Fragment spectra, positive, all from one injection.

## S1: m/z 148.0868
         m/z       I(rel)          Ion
     64.9276           32
     66.0342           60 C4H4N+ loss of C4H6N2
     67.0293           11 C3H3N2+ loss of C5H7N
     80.0496           12 C5H6N+ loss of C3H4N2
    105.9537           13
    107.0604          128 C6H7N2+ loss of C2H3N
    121.0760           22 C7H9N2+ loss of HCN
    123.9643           73
    124.9681           59
    148.0868          999 C8H10N3+ precursor
Composition C8H10N3+; not identified further. (p = 1.00). RT = 11.8 min

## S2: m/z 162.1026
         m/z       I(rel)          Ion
     94.0651           12 C6H8N+ loss of C3H4N2
    111.9682           20
    112.9667           12
    120.0807           13 C8H10N+ loss of CH2N2
    121.0760           30 C7H9N2+ loss of C2H3N
    122.0718           15 C6H8N3+ loss of C3H4
    122.0838           14  C7H10N2+•
    135.0918           15 C8H11N2+ loss of HCN
    136.0866           11 C7H10N3+ loss of C2H2
    162.1024          999 C9H12N3+ precursor
Composition C9H12N3+; not identified further. (p = 0.96). RT = 11.8 min

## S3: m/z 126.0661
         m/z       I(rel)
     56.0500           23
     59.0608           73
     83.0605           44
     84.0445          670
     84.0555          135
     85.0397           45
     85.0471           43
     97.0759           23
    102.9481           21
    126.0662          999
Unknown. RT = 11.8 min

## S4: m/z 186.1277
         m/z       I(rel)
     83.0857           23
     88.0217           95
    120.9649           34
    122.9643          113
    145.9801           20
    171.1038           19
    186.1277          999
Unknown. RT = 9.4 min

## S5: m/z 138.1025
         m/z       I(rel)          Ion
     56.0500           13 C3H6N+ loss of C4H6N2
     57.0452           18 C2H5N2+ loss of C5H7N
     72.9374           36
     90.9477           17
     96.0807           16 C6H10N+ loss of CH2N2
     97.0760           56 C5H9N2+ loss of C2H3N
    113.9637           24
    116.9719           12
    121.0760           33 C7H9N2+ loss of NH3
    138.1024          999 C7H12N3+ precursor
Composition C7H12N3+; not identified further. (p = 0.99). RT = 11.8 min

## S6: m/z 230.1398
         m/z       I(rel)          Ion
     86.0078           21
    147.0923           19 C9H11N2+ loss of C3H5N3
    148.0870          309 C8H10N3+ loss of C4H6N2
    149.0712           27
    149.0817           20 C7H9N4+ loss of C5H7N
    157.9109           18
    188.1182           28 C11H14N3+ loss of CH2N2
    189.1140           75 C10H13N4+ loss of C2H3N
    226.8409           18
    230.1408          999 C12H16N5+ precursor
Ion C12H16N5+, likely [M+H]+ of C12H15N5; structure open. (p = 0.91). RT = 11.8 min.
Candidates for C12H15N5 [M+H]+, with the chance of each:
Cc1cc(Nc2cc(C)nc(C)n2)nc(C)n1 0.32
other 0.68

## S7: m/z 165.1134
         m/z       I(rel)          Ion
     66.0342           52 C4H4N+ loss of C4H9N3
     83.0605          729 C4H7N2+ loss of C4H6N2
    107.0603           79 C6H7N2+ loss of C2H6N2
    123.0916           85 C7H11N2+ loss of CH2N2
    124.0869          293 C6H10N3+ loss of C2H3N
    125.0821          156 C5H9N4+ loss of C3H4
    142.9668           88
    147.0916           59
    148.0868          665 C8H10N3+ loss of NH3
    165.1136          999 C8H13N4+ precursor
Composition C8H13N4+; not identified further. (p = 1.00). RT = 11.8 min

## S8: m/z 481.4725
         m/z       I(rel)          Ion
     75.9219           60
    132.8497           68
    225.2336          292
    226.2162          968  C14H28NO+
    254.2478           80  C16H32NO+
    281.2943          271  C18H37N2+
    282.2784          999  C18H36NO+
    299.3046          229 C18H39N2O+
    410.9093           78
    411.0184           77
Ion C30H61N2O2+, likely [M+H]+ of C30H60N2O2; structure open. (p = 0.94). RT = 9.7 min.
Candidates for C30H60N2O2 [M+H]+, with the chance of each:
CCCCCCCCCCCCCCCC(=O)NCCNC(=O)CCCCCCCCCCC (in silico) 0.18
other 0.82

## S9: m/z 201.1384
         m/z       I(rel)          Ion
    137.8600           12
    172.0991           25 C11H12N2+•
    186.1142           24 C12H14N2+•
    201.1381          999 C13H17N2+ precursor
Ion C13H17N2+, likely [M+H]+ of C13H16N2; structure open. (p = 0.91). RT = 10.2 min

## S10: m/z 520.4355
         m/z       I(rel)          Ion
     57.0703          212      C4H9+
     71.0855           55     C5H11+
    149.0599          101    C9H9O2+
    177.0546          999   C10H9O3+
    178.0587           52
    233.1190           59
    270.1206           43
    273.8346           42
    446.1480           49
    462.2368           44
Ion C32H58NO4+, likely [M+NH4]+ of C32H54O4; structure open. (p = 0.98). RT = 10.0 min

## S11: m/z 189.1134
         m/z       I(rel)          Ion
    106.9047           35
    107.0602           70 C6H7N2+ loss of C4H6N2
    147.0914           62 C9H11N2+ loss of CH2N2
    148.0867          211 C8H10N3+ loss of C2H3N
    149.0712           36
    149.0824           59 C7H9N4+ loss of C3H4
    162.1029           27 C9H12N3+ loss of HCN
    172.0868          262 C10H10N3+ loss of NH3
    173.0829           33 C9H9N4+ loss of CH4
    189.1138          999 C10H13N4+ precursor
Composition C10H13N4+; not identified further. May be an in-source fragment. (p = 1.00). RT = 11.8 min

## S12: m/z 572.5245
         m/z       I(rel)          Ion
     60.0448          999    C2H6NO+
     69.0700           72      C5H9+
     86.0600           62    C4H8NO+
    252.2686           65   C17H34N+
    264.2678          405   C18H34N+
    265.2518          123   C18H33O+
    282.2789          919  C18H36NO+
    283.2807           67
    300.2885          288 C18H38NO2+
    554.5138          346 C34H68NO4+ loss of H2O
Ion C34H70NO5+, likely [M+H]+ of C34H69NO5; structure open. Likely class: Sphingolipids. (p = 0.98). RT = 9.8 min

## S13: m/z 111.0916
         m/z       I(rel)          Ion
     69.0450           26 C3H5N2+ loss of C3H6
     70.0654          186 C4H8N+ loss of C2H3N
     83.0605           12 C4H7N2+ loss of C2H4
     93.0447            9
    111.0916          999 C6H11N2+ precursor
Composition C6H11N2+; not identified further. (p = 1.00). RT = 11.8 min

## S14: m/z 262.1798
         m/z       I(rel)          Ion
     57.0703           85      C4H9+
     58.0656          224     C3H8N+
    165.0897           16
    189.0900           31 C12H13O2+ loss of C4H11N
    203.1145           12
    206.1173           18 C12H16NO2+ loss of C4H8
    244.1465           13
    245.1538           28 C16H21O2+ loss of NH3
    262.1797          999 C16H24NO2+ precursor
Composition C16H24NO2+; not identified further. (p = 1.00). RT = 11.8 min

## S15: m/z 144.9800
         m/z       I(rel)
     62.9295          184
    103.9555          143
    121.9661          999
No annotation. RT = 11.4 min

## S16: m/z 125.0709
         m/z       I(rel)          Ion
     83.0605           41 C4H7N2+ loss of C2H2O
     84.0445          399 C4H6NO+ loss of C2H3N
     84.0555           74
    107.0603           22 C6H7N2+ loss of H2O
    125.0710          999 C6H9N2O+ precursor
Composition C6H9N2O+; not identified further. Likely class: Diazines. (p = 1.00). RT = 11.8 min

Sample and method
Sample origin: Rattus norvegicus
Acquired on: Q Exactive
Setting: site MI
Material: cecum
Extract: 50% MeOH
Method: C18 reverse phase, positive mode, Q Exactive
Project: CMI - SEED - Cecum Metabolomics
Repository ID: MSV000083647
